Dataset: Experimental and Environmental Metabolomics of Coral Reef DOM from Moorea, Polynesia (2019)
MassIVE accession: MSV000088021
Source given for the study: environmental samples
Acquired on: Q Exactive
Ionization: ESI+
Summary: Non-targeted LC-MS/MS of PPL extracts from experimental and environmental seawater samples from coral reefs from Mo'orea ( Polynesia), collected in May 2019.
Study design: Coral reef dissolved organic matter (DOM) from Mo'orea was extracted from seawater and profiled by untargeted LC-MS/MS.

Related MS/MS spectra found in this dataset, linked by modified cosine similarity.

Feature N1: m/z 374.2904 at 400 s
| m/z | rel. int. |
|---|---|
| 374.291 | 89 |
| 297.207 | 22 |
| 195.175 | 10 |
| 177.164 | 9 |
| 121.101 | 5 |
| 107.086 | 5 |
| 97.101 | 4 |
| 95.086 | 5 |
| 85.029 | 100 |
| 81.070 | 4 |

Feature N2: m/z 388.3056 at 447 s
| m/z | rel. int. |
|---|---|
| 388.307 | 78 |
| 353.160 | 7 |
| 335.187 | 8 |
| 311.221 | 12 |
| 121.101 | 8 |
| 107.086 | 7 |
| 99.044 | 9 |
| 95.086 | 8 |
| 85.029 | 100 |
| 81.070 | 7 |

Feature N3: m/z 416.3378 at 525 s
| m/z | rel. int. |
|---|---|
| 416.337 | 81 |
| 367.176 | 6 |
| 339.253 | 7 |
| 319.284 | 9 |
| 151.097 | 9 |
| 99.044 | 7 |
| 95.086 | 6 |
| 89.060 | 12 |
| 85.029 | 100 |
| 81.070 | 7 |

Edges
N1 to N2: +14.015, +CH2
N2 to N3: +28.032, +C2H4

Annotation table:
N2: Lipid: CAR 14:0;O (C21H41NO5, [M+H]+). Only the carbons, unsaturation and extra oxygens of the chain are known.
N1: acylcarnitine; CAR 13:0;O; C20H39NO5; [M+H]+.
N3: Level 3: CAR 16:0;O | C23H45NO5 | [M+H]+.
